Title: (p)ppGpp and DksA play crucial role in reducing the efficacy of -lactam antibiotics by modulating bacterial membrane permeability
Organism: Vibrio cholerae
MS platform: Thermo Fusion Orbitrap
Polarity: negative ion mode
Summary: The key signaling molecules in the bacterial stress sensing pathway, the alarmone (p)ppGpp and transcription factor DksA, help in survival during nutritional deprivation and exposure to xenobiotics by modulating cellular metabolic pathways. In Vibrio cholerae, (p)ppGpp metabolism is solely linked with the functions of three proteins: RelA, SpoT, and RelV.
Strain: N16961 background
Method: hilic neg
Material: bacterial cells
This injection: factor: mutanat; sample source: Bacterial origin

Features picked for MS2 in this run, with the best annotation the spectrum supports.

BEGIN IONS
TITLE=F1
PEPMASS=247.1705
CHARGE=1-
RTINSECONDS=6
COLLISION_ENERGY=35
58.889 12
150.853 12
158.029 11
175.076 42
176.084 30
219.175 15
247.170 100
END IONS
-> Main product ions: 219.175 C15H23O-, 175.076 C11H11O2-. Ion C16H23O2-, likely [M-H]- of C16H24O2; structure open.
Chance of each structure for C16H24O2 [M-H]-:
  Cc1cc(C(C)(C)CC(C)(C)C)cc(C=O)c1O (0.28)
  Cc1cc(C=O)c(O)c(C(C)(C)CC(C)(C)C)c1 (0.06)
  none of these (0.66)

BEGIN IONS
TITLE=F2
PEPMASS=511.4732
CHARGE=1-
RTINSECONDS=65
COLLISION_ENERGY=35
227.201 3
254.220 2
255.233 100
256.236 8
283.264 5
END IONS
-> Main product ions: 283.264 C18H35O2-, 255.233 C16H31O2-. Composition C32H63O4-; not identified further.

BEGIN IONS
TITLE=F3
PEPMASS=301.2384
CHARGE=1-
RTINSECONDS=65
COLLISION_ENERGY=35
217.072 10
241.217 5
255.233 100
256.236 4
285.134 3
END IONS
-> Peaks explained: 255.233 C16H31O2-, 241.217 C15H29O2-. Composition C17H33O4-; not identified further.

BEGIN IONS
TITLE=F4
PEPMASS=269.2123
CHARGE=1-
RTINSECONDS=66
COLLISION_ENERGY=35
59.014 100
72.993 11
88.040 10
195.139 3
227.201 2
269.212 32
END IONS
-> Main product ions: 72.993 C2HO3-, 59.014 C2H3O2-. Composition C16H29O3-; not identified further.

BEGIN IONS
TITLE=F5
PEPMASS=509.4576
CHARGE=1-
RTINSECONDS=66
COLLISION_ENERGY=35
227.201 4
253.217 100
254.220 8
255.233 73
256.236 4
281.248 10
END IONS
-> Fragments: 281.248 C18H33O2-, 255.233 C16H31O2-, 253.217 C16H29O2-, 227.201 C14H27O2-. Level 4: C32H61O4-.

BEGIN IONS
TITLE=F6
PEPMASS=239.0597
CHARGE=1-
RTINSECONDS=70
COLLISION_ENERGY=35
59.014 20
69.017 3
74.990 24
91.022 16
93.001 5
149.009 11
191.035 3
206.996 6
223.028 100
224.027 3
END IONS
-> Formula C8H16O6S ([M-H]-), rings plus double bonds: 1. No structure assigned.

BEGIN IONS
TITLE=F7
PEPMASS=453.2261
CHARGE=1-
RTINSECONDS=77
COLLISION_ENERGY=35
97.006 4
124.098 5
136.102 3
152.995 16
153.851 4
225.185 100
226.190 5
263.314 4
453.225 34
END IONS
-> Fragments: 225.185 C14H25O2-, 152.995 C3H6O5P-. Best formula C20H39O9P as [M-H]-; not identified further.

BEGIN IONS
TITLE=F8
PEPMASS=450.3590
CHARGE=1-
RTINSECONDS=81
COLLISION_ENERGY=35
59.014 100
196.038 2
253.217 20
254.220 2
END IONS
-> Peaks explained: 253.217 C16H29O2-, 59.014 C2H3O2-. Composition C27H48NO4-; not identified further.

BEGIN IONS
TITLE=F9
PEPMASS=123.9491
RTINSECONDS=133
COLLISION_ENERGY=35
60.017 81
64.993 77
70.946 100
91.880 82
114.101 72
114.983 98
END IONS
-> No annotation.

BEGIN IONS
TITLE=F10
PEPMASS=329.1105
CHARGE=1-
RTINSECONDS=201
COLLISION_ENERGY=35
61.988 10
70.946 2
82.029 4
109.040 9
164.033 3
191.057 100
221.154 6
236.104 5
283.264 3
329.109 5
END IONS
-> Main product ions: 191.057 C8H7N4O2-, 109.040 C5H5N2O-. Level 4: C12H17N4O7-.

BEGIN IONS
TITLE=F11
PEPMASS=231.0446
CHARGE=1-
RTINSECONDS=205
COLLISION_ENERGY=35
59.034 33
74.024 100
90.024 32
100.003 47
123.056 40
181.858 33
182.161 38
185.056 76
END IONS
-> Fragments: 185.056 C7H9N2O4-, 123.056 C6H7N2O-, 100.003 C3H2NO3-, 74.024 C2H4NO2-. Ion C8H11N2O4S-, likely [M-H]- of C8H12N2O4S; structure open.

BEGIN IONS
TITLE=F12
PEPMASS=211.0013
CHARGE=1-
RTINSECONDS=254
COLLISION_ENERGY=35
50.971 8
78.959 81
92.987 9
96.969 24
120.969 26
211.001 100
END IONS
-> Fragments: 120.969 C2H2O4P-, 96.969 H2O4P-, 78.959 O3P-. Composition C5H8O7P-; not identified further.
